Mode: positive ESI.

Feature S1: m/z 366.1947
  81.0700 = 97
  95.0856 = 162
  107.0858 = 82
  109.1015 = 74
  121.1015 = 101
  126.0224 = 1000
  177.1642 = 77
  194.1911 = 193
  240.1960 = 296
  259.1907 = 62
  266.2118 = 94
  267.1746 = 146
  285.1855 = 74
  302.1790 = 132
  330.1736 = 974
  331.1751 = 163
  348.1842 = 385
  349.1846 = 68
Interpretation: Ion C16H32NO6S+, likely [M+H]+ of C16H31NO6S; structure open. It comes off at 3.5 min.
Ranked candidates for C16H31NO6S [M+H]+: O=C(O)CCCCCCCCCCCCC(=O)NCCS(=O)(=O)O (in silico) (0.18); other (0.82)
Assigned peaks: 81.0700 C6H9+; 95.0856 C7H11+; 107.0858 C8H11+; 109.1015 C8H13+; 121.1015 C9H13+; 126.0224 C2H8NO3S+; 177.1642 C13H21+; 194.1911 C13H24N+; 240.1960 C14H26NO2+; 259.1907 C14H27O4+; 266.2118 C16H28NO2+; 302.1790 C15H28NO3S+; 330.1736 C16H28NO4S+; 348.1842 C16H30NO5S+

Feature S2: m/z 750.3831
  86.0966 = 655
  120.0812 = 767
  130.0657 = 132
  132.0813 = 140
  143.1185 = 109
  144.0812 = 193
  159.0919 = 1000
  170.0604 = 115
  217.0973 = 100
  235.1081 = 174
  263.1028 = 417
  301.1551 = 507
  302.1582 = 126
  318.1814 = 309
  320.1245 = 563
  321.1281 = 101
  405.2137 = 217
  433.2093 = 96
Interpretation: Ion C38H52N7O9+, likely [M+H]+ of C38H51N7O9; structure open. It comes off at 3.5 min.
Assigned peaks: 86.0966 C5H12N+; 120.0812 C8H10N+; 130.0657 C9H8N+; 132.0813 C9H10N+; 143.1185 C7H15N2O+; 144.0812 C10H10N+; 159.0919 C10H11N2+; 170.0604 C11H8NO+; 217.0973 C12H13N2O2+; 235.1081 C12H15N2O3+; 263.1028 C13H15N2O4+; 301.1551 C17H21N2O3+; 318.1814 C17H24N3O3+; 320.1245 C15H18N3O5+; 433.2093 C21H29N4O6+

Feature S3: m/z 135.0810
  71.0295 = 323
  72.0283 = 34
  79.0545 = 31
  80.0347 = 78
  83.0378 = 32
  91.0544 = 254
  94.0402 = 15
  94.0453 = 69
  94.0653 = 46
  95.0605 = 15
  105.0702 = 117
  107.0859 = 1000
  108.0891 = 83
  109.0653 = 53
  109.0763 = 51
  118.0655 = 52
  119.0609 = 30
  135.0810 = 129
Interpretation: Ion C9H11O+, likely [M+H]+ of C9H10O; structure open. It comes off at 4.1 min.
Ranked candidates for C9H10O [M+H]+: 2,4-Dimethylbenzaldehyde, Cc1ccc(C=O)c(C)c1 (0.22); 3,4-Dimethylbenzaldehyde, Cc1ccc(C=O)cc1C (0.09); 3,5-Dimethylbenzaldehyde, Cc1cc(C)cc(C=O)c1 (0.05); 2,3-Dimethylbenzaldehyde, Cc1cccc(C=O)c1C (0.04); other (0.60)
Assigned peaks: 91.0544 C7H7+; 105.0702 C8H9+; 107.0859 C8H11+; 109.0653 C7H9O+; 135.0810 precursor

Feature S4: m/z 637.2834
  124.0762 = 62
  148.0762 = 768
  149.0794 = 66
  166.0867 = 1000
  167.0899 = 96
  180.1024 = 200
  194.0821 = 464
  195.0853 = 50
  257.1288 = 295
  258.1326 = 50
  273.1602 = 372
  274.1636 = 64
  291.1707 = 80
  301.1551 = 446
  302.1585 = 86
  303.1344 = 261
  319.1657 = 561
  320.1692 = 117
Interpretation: The ion is C28H49N2O10S2+. This ion alone may not settle the call. It comes off at 3.0 min.
Assigned peaks: 124.0762 C7H10NO+; 148.0762 C9H10NO+; 166.0867 C9H12NO2+; 180.1024 C10H14NO2+; 194.0821 C10H12NO3+; 257.1288 C15H17N2O2+; 273.1602 C16H21N2O2+; 291.1707 C16H23N2O3+; 301.1551 C17H21N2O3+; 303.1344 C16H19N2O4+; 319.1657 C17H23N2O4+

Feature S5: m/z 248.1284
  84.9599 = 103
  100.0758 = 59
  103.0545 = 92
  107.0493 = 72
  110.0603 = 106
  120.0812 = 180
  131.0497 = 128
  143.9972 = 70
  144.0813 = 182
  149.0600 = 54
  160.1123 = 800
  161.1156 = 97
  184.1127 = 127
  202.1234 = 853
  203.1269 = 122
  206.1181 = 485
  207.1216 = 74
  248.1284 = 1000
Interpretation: Ion C14H18NO3+, likely [M+H]+ of C14H17NO3; structure open. It comes off at 3.4 min.
Ranked candidates for C14H17NO3 [M+H]+: 2-(4-oxopent-2-en-2-ylamino)-3-phenylpropanoic acid, CC(=O)C=C(C)NC(Cc1ccccc1)C(=O)O (0.44); other (0.56)
Assigned peaks: 100.0758 C5H10NO+; 103.0545 C8H7+; 107.0493 C7H7O+; 110.0603 C6H8NO+; 120.0812 C8H10N+; 131.0497 C9H7O+; 144.0813 C10H10N+; 149.0600 C9H9O2+; 160.1123 C11H14N+; 184.1127 C13H14N+; 202.1234 C13H16NO+; 206.1181 C12H16NO2+; 248.1284 precursor

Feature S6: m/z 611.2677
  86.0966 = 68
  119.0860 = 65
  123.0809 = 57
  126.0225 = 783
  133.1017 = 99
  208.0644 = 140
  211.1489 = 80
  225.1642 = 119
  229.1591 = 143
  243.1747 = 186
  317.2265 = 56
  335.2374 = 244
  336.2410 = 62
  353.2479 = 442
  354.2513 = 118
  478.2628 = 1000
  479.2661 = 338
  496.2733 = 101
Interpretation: Ion C26H47N2O10S2+, likely [M+NH4]+ of C26H43NO10S2; structure open. It comes off at 2.9 min.
Ranked candidates for C26H43NO10S2 [M+NH4]+: Taurocholenate sulfate, CC(C=CC(=O)NCCS(=O)(=O)O)C1CCC2C3C(O)CC4CC(OS(=O)(=O)O)CCC4(C)C3CC(O)C12C (0.10); CC(CCC(=O)NCCS(=O)(=O)O)C1CCC2C3C(OS(=O)(=O)O)CC4CC(=O)CCC4(C)C3CC(O)C12C (in silico) (0.07); CC(CCC(=O)NCCS(=O)(=O)O)C1CCC2C3C(O)CC4CC(=O)CCC4(C)C3CC(OS(=O)(=O)O)C12C (in silico) (0.04); other (0.79)
Assigned peaks: 86.0966 C5H12N+; 119.0860 C9H11+; 123.0809 C8H11O+; 126.0225 C2H8NO3S+; 133.1017 C10H13+; 208.0644 C7H14NO4S+; 211.1489 C16H19+; 225.1642 C17H21+; 229.1591 C16H21O+; 243.1747 C17H23O+

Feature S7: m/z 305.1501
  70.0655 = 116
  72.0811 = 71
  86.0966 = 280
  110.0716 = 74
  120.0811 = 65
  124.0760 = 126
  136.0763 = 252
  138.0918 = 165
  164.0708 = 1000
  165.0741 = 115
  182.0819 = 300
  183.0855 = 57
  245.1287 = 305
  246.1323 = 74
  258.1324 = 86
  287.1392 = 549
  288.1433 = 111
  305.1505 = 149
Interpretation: The ion is C16H21N2O4+. It comes off at 2.4 min.
Assigned peaks: 70.0655 C4H8N+; 72.0811 C4H10N+; 86.0966 C5H12N+; 120.0811 C8H10N+; 124.0760 C7H10NO+; 136.0763 C8H10NO+; 138.0918 C8H12NO+; 164.0708 C9H10NO2+; 182.0819 C9H12NO3+; 245.1287 C14H17N2O2+; 287.1392 C16H19N2O3+; 305.1505 precursor

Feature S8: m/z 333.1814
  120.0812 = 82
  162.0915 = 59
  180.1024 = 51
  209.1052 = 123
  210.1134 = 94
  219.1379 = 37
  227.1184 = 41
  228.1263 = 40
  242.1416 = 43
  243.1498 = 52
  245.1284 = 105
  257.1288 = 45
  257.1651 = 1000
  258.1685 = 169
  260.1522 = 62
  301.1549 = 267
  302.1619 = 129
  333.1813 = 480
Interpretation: Ion C18H25N2O4+, likely [M+H]+ of C18H24N2O4; structure open. It comes off at 3.3 min.
Assigned peaks: 120.0812 C8H10N+; 162.0915 C10H12NO+; 180.1024 C10H14NO2+; 209.1052 C11H15NO3+•; 210.1134 C11H16NO3+; 227.1184 C14H15N2O+; 243.1498 C15H19N2O+; 245.1284 C14H17N2O2+; 257.1288 C15H17N2O2+; 257.1651 C16H21N2O+; 301.1549 C17H21N2O3+; 302.1619 C17H22N2O3+•; 333.1813 precursor

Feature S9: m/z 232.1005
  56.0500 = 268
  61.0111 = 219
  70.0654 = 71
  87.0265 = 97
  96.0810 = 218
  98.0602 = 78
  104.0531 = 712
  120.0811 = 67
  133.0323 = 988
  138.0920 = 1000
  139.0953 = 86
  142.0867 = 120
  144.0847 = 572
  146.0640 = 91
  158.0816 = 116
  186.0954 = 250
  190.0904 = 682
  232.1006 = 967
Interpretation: Tentative composition C10H18NO3S+. It comes off at 2.9 min.
Ranked candidates for C10H17NO3S [M+H]+: CSCCC(NC(C)=CC(C)=O)C(=O)O (in silico) (0.19); other (0.81)
Assigned peaks: 56.0500 C3H6N+; 61.0111 C2H5S+; 70.0654 C4H8N+; 87.0265 C4H7S+; 96.0810 C6H10N+; 98.0602 C5H8NO+; 104.0531 C4H10NS+; 120.0811 C8H10N+; 133.0323 C5H9O2S+; 138.0920 C8H12NO+; 142.0867 C7H12NO2+; 144.0847 C7H14NS+; 146.0640 C6H12NOS+; 158.0816 C7H12NO3+; 186.0954 C9H16NOS+; 190.0904 C8H16NO2S+; 232.1006 precursor

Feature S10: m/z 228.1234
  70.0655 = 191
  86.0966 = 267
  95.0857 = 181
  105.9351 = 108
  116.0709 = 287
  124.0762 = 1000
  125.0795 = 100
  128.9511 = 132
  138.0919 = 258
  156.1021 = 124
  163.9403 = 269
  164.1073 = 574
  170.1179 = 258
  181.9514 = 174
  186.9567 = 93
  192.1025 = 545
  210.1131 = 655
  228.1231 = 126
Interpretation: The ion is C11H18NO4+. It comes off at 2.1 min.
Assigned peaks: 70.0655 C4H8N+; 86.0966 C5H12N+; 95.0857 C7H11+; 116.0709 C5H10NO2+; 124.0762 C7H10NO+; 138.0919 C8H12NO+; 156.1021 C8H14NO2+; 164.1073 C10H14NO+; 170.1179 C9H16NO2+; 192.1025 C11H14NO2+; 210.1131 C11H16NO3+; 228.1231 precursor

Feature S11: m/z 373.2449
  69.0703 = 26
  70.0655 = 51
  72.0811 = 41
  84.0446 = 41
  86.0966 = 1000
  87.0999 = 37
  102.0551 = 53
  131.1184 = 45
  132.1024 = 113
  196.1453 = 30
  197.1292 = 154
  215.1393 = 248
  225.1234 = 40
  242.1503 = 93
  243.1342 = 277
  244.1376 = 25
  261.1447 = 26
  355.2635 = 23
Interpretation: Ion C17H33N4O5+, likely [M+H]+ of C17H32N4O5; structure open. It comes off at 2.2 min.
Assigned peaks: 70.0655 C4H8N+; 72.0811 C4H10N+; 84.0446 C4H6NO+; 86.0966 C5H12N+; 102.0551 C4H8NO2+; 131.1184 C6H15N2O+; 132.1024 C6H14NO2+; 197.1292 C10H17N2O2+; 215.1393 C10H19N2O3+; 225.1234 C11H17N2O3+; 242.1503 C11H20N3O3+; 243.1342 C11H19N2O4+

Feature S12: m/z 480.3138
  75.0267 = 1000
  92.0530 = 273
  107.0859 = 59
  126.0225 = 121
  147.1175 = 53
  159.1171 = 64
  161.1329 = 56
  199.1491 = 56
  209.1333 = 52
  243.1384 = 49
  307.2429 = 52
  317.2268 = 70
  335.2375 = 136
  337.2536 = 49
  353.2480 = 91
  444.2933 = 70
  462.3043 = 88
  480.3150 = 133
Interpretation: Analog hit: a known compound | CSCCNC1CCC2(C)C(C1)CC(O)C1C2CC(O)C2(C)C(C(C)CCC(=O)O)CCC12 | [M+H]+ | delta -2.0157 | -H2. Formula C27H45NO4S, [M+H]+. Treat the relationship as a lead only. It comes off at 4.1 min.
Assigned peaks: 75.0267 C3H7S+; 92.0530 C3H10NS+; 107.0859 C8H11+; 147.1175 C11H15+; 159.1171 C12H15+; 161.1329 C12H17+; 199.1491 C15H19+; 209.1333 C16H17+; 243.1384 C16H19O2+; 317.2268 C24H29+; 335.2375 C24H31O+; 337.2536 C24H33O+; 353.2480 C24H33O2+; 444.2933 C27H42NO2S+; 462.3043 C27H44NO3S+; 480.3150 precursor

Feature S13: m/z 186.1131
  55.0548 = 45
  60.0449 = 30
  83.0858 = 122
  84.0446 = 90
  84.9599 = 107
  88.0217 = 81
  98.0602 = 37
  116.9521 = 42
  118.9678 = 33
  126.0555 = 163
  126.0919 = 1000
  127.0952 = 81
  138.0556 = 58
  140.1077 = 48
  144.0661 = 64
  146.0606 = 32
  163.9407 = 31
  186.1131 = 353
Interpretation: The ion is C9H16NO3+. It comes off at 2.2 min.
Assigned peaks: 55.0548 C4H7+; 83.0858 C6H11+; 84.0446 C4H6NO+; 126.0555 C6H8NO2+; 126.0919 C7H12NO+; 138.0556 C7H8NO2+; 140.1077 C8H14NO+; 144.0661 C6H10NO3+; 186.1131 precursor

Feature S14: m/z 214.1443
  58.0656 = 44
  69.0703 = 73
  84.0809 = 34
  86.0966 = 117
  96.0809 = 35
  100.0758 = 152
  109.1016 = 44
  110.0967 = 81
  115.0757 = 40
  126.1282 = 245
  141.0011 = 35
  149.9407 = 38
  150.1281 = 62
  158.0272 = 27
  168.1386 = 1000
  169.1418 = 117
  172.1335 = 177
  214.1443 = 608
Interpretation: Ion C11H20NO3+, likely [M+H]+ of C11H19NO3; structure open. It comes off at 3.3 min.
Ranked candidates for C11H19NO3 [M+H]+: 4-methyl-2-[[(Z)-4-oxopent-2-en-2-yl]amino]pentanoic acid, CC(=O)C=C(C)NC(CC(C)C)C(=O)O (0.15); CCC(C)C(NC(C)=CC(C)=O)C(=O)O (in silico) (0.11); 3-acetamido-5-methyloct-2-enoic acid, CCCC(C)CC(=CC(=O)O)NC(C)=O (0.05); other (0.69)
Assigned peaks: 58.0656 C3H8N+; 69.0703 C5H9+; 86.0966 C5H12N+; 100.0758 C5H10NO+; 109.1016 C8H13+; 110.0967 C7H12N+; 126.1282 C8H16N+; 150.1281 C10H16N+; 168.1386 C10H18NO+; 172.1335 C9H18NO2+; 214.1443 precursor

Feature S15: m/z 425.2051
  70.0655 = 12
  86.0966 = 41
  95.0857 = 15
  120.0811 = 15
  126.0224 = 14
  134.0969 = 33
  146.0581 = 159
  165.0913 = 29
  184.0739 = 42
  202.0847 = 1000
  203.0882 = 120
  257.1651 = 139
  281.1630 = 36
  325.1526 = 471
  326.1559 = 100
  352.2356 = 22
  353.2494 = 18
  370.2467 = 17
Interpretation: Ion C22H30N2NaO5+, likely [M+Na]+ of C22H30N2O5; structure open. It comes off at 3.4 min.
Assigned peaks: 86.0966 C5H12N+; 146.0581 C7H9NNaO+; 184.0739 C10H11NNaO+; 202.0847 C10H13NNaO2+; 257.1651 C16H21N2O+; 325.1526 C17H22N2NaO3+

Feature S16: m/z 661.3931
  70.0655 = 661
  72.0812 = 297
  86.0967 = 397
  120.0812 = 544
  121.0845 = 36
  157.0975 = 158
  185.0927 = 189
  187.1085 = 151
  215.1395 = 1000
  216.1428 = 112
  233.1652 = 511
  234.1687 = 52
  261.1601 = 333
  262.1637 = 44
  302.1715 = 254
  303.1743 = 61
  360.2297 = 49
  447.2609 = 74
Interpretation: Ion C33H53N6O8+, likely [M+H]+ of C33H52N6O8; structure open. Likely class: Polypeptides. It comes off at 2.8 min.
Ranked candidates for C33H52N6O8 [M+H]+: CC(C)CC(NC(=O)C(N)Cc1ccccc1)C(=O)NC(C(=O)NC(CO)C(=O)N1CCCC1C(=O)NC(C(=O)O)C(C)C)C(C)C (in silico) (0.14); other (0.86)
Assigned peaks: 70.0655 C4H8N+; 72.0812 C4H10N+; 86.0967 C5H12N+; 120.0812 C8H10N+; 157.0975 C7H13N2O2+; 185.0927 C8H13N2O3+; 187.1085 C8H15N2O3+; 215.1395 C10H19N2O3+; 233.1652 C14H21N2O+; 261.1601 C15H21N2O2+; 302.1715 C13H24N3O5+; 360.2297 C20H30N3O3+; 447.2609 C23H35N4O5+

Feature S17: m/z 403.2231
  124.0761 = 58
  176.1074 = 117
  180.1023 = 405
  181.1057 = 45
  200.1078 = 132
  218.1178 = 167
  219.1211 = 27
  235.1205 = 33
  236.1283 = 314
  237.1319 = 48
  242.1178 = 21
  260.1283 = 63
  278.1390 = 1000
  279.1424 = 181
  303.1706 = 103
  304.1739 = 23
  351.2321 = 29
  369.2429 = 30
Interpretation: Ion C22H31N2O5+, likely [M+H]+ of C22H30N2O5; structure open. This ion alone may not settle the call. It comes off at 3.4 min.
Assigned peaks: 124.0761 C7H10NO+; 176.1074 C11H14NO+; 180.1023 C10H14NO2+; 200.1078 C13H14NO+; 218.1178 C13H16NO2+; 236.1283 C13H18NO3+; 260.1283 C15H18NO3+; 278.1390 C15H20NO4+; 303.1706 C17H23N2O3+

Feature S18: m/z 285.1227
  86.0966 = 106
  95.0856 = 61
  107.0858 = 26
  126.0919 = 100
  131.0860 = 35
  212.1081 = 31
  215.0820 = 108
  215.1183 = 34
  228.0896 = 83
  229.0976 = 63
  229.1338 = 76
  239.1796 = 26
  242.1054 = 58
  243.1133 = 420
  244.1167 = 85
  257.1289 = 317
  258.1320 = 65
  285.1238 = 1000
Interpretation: The ion is C16H17N2O3+. It comes off at 3.0 min.
Assigned peaks: 95.0856 C7H11+; 107.0858 C8H11+; 126.0919 C7H12NO+; 131.0860 C10H11+; 212.1081 C14H14NO+; 215.0820 C12H11N2O2+; 215.1183 C13H15N2O+; 228.0896 C13H12N2O2+•; 229.0976 C13H13N2O2+; 229.1338 C14H17N2O+; 242.1054 C14H14N2O2+•; 243.1133 C14H15N2O2+; 257.1289 C15H17N2O2+; 285.1238 precursor

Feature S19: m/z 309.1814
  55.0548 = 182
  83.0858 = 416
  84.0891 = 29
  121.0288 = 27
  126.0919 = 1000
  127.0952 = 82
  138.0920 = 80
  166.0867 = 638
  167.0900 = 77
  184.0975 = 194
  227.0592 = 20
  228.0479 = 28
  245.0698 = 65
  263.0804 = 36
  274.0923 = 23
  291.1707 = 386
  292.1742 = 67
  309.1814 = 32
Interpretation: Level 4: C16H24N2O4 | [M+H]+. It comes off at 2.7 min.
Assigned peaks: 55.0548 C4H7+; 83.0858 C6H11+; 126.0919 C7H12NO+; 138.0920 C8H12NO+; 166.0867 C9H12NO2+; 184.0975 C9H14NO3+; 291.1707 C16H23N2O3+; 309.1814 precursor

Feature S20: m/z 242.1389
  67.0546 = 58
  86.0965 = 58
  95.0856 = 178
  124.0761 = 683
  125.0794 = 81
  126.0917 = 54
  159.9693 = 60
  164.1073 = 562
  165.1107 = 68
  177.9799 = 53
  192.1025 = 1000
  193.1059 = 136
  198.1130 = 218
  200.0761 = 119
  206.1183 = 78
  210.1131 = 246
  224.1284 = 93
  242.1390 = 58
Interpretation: Ion C12H20NO4+, likely [M+H]+ of C12H19NO4; structure open. It comes off at 2.6 min.
Assigned peaks: 67.0546 C5H7+; 86.0965 C5H12N+; 95.0856 C7H11+; 124.0761 C7H10NO+; 126.0917 C7H12NO+; 164.1073 C10H14NO+; 192.1025 C11H14NO2+; 198.1130 C10H16NO3+; 206.1183 C12H16NO2+; 210.1131 C11H16NO3+; 224.1284 C12H18NO3+; 242.1390 precursor

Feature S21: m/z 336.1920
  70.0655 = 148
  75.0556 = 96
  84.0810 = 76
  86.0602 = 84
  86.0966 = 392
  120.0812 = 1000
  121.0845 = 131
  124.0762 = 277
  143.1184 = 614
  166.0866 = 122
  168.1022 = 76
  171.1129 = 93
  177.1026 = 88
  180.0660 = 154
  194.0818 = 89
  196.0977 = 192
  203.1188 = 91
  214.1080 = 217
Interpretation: Ion C17H26N3O4+, likely [M+H]+ of C17H25N3O4; structure open. It comes off at 2.5 min.
Ranked candidates for C17H25N3O4 [M+H]+: Gly-Ile-Phe, CCC(C)C(NC(=O)CN)C(=O)NC(Cc1ccccc1)C(=O)O (0.49); Gly-Leu-Phe, CC(C)CC(NC(=O)CN)C(=O)NC(Cc1ccccc1)C(=O)O (0.25); other (0.26)
Assigned peaks: 70.0655 C4H8N+; 75.0556 C2H7N2O+; 84.0810 C5H10N+; 86.0602 C4H8NO+; 86.0966 C5H12N+; 120.0812 C8H10N+; 124.0762 C7H10NO+; 143.1184 C7H15N2O+; 166.0866 C9H12NO2+; 168.1022 C9H14NO2+; 171.1129 C8H15N2O2+; 177.1026 C10H13N2O+; 180.0660 C9H10NO3+; 194.0818 C10H12NO3+; 196.0977 C10H14NO3+; 203.1188 C12H15N2O+; 214.1080 C10H16NO4+

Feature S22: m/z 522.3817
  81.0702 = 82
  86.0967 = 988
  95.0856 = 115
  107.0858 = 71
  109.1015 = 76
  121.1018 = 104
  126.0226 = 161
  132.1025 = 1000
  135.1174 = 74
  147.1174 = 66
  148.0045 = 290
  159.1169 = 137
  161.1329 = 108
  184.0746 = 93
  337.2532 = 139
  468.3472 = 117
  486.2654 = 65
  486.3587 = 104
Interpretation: Ion C30H52NO6+, likely [M+H]+ of C30H51NO6; structure open. Likely class: Steroids and steroid derivatives. It comes off at 4.1 min.
Ranked candidates for C30H51NO6 [M+H]+: CC(C)CC(NC(=O)CCC(C)C1CCC2C3C(O)C(O)C4CC(O)CCC4(C)C3CCC12C)C(=O)O (in silico) (0.20); Ile/Leu-gMCA, CCC(C)C(NC(=O)CCC(C)C1CCC2C3C(O)C(O)C4CC(O)CCC4(C)C3CCC12C)C(=O)O (in silico) (0.03); other (0.77)
Assigned peaks: 81.0702 C6H9+; 86.0967 C5H12N+; 95.0856 C7H11+; 107.0858 C8H11+; 109.1015 C8H13+; 121.1018 C9H13+; 132.1025 C6H14NO2+; 135.1174 C10H15+; 147.1174 C11H15+; 159.1169 C12H15+; 161.1329 C12H17+; 468.3472 C30H46NO3+; 486.3587 C30H48NO4+

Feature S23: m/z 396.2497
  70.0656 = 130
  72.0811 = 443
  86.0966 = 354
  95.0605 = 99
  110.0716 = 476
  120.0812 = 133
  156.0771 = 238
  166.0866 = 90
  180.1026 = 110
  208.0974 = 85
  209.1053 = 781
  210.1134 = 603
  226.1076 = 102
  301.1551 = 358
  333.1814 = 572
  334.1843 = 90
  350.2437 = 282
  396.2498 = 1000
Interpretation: Ion C20H34N3O5+, likely [M+H]+ of C20H33N3O5; structure open. It comes off at 2.9 min.
Ranked candidates for C20H33N3O5 [M+H]+: O=C(O)CCCCCCCCCCCCC(=O)NC(Cc1cnc[nH]1)C(=O)O (in silico) (0.16); other (0.84)
Assigned peaks: 70.0656 C4H8N+; 72.0811 C4H10N+; 86.0966 C5H12N+; 95.0605 C5H7N2+; 110.0716 C5H8N3+; 120.0812 C8H10N+; 156.0771 C6H10N3O2+; 166.0866 C9H12NO2+; 180.1026 C10H14NO2+; 208.0974 C11H14NO3+; 209.1053 C11H15NO3+•; 210.1134 C11H16NO3+; 226.1076 C11H16NO4+; 301.1551 C17H21N2O3+; 333.1814 C18H25N2O4+; 350.2437 C19H32N3O3+; 396.2498 precursor

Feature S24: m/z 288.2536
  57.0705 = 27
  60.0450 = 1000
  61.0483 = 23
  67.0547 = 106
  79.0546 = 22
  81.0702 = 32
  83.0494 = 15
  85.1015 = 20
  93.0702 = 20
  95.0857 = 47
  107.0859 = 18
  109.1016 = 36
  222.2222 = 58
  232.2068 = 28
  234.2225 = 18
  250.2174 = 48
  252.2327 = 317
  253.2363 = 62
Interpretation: The ion is C16H34NO3+. It comes off at 3.9 min.
Assigned peaks: 60.0450 C2H6NO+; 67.0547 C5H7+; 95.0857 C7H11+; 222.2222 C15H28N+; 252.2327 C16H30NO+

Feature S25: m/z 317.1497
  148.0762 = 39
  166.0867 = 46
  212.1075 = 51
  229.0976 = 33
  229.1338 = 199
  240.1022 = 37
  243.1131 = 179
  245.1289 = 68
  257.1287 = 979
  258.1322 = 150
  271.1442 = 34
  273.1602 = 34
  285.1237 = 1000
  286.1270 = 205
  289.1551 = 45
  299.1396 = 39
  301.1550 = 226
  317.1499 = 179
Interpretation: Ion C17H21N2O4+, likely [M+H]+ of C17H20N2O4; structure open. It comes off at 3.5 min.
Assigned peaks: 166.0867 C9H12NO2+; 212.1075 C14H14NO+; 229.1338 C14H17N2O+; 243.1131 C14H15N2O2+; 245.1289 C14H17N2O2+; 257.1287 C15H17N2O2+; 285.1237 C16H17N2O3+; 289.1551 C16H21N2O3+; 317.1499 precursor

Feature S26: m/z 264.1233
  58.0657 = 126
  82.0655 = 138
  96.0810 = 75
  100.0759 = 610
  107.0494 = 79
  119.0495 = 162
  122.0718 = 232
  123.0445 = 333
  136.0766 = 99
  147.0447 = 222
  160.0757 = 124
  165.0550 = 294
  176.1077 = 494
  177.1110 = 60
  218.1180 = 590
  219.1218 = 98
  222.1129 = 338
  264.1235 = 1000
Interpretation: Ion C14H18NO4+, likely [M+H]+ of C14H17NO4; structure open. Likely class: Carboxylic acids and derivatives. It comes off at 2.7 min.
Ranked candidates for C14H17NO4 [M+H]+: CC(=O)C=C(C)NC(Cc1ccc(O)cc1)C(=O)O (in silico) (0.11); other (0.89)
Assigned peaks: 58.0657 C3H8N+; 82.0655 C5H8N+; 96.0810 C6H10N+; 100.0759 C5H10NO+; 107.0494 C7H7O+; 119.0495 C8H7O+; 123.0445 C7H7O2+; 136.0766 C8H10NO+; 147.0447 C9H7O2+; 160.0757 C10H10NO+; 165.0550 C9H9O3+; 176.1077 C11H14NO+; 218.1180 C13H16NO2+; 222.1129 C12H16NO3+; 264.1235 precursor

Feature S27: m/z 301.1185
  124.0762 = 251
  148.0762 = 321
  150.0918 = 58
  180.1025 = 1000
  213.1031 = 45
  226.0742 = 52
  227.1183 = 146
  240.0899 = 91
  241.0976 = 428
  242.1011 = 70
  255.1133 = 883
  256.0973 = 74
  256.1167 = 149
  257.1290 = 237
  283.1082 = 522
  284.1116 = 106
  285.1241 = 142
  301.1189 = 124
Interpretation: The ion is C16H17N2O4+. It comes off at 3.1 min.
Assigned peaks: 124.0762 C7H10NO+; 148.0762 C9H10NO+; 150.0918 C9H12NO+; 180.1025 C10H14NO2+; 213.1031 C13H13N2O+; 227.1183 C14H15N2O+; 241.0976 C14H13N2O2+; 255.1133 C15H15N2O2+; 256.0973 C15H14NO3+; 257.1290 C15H17N2O2+; 283.1082 C16H15N2O3+; 301.1189 precursor

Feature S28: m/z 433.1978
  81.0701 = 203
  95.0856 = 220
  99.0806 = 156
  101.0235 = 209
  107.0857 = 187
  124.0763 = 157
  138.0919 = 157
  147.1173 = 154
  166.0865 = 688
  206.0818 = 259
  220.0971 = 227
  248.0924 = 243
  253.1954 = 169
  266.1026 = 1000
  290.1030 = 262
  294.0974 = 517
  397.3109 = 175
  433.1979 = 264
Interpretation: The ion is C22H29N2O7+. It comes off at 3.5 min.
Assigned peaks: 81.0701 C6H9+; 95.0856 C7H11+; 99.0806 C6H11O+; 101.0235 C4H5O3+; 107.0857 C8H11+; 124.0763 C7H10NO+; 138.0919 C8H12NO+; 147.1173 C11H15+; 166.0865 C9H12NO2+; 206.0818 C11H12NO3+; 220.0971 C12H14NO3+; 248.0924 C13H14NO4+; 253.1954 C19H25+; 266.1026 C13H16NO5+; 290.1030 C15H16NO5+; 294.0974 C14H16NO6+; 433.1979 precursor

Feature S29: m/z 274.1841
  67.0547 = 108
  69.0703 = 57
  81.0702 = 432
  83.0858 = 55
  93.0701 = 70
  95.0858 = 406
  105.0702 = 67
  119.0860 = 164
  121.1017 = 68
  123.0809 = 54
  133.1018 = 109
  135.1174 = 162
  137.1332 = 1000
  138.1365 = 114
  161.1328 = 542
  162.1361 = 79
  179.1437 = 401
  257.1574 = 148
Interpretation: The ion is C14H28NO2S+. It comes off at 3.9 min.
Assigned peaks: 67.0547 C5H7+; 69.0703 C5H9+; 81.0702 C6H9+; 83.0858 C6H11+; 93.0701 C7H9+; 95.0858 C7H11+; 105.0702 C8H9+; 119.0860 C9H11+; 121.1017 C9H13+; 123.0809 C8H11O+; 133.1018 C10H13+; 135.1174 C10H15+; 137.1332 C10H17+; 161.1328 C12H17+; 179.1437 C12H19O+; 257.1574 C14H25O2S+

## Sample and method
Sample origin: Mus musculus
Mass spectrometer: Q-Exactive
Preparation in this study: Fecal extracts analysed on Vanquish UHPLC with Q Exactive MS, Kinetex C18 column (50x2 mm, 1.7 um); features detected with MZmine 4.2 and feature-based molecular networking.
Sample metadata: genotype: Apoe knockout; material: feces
Title: ApoEKO IHC mousegut
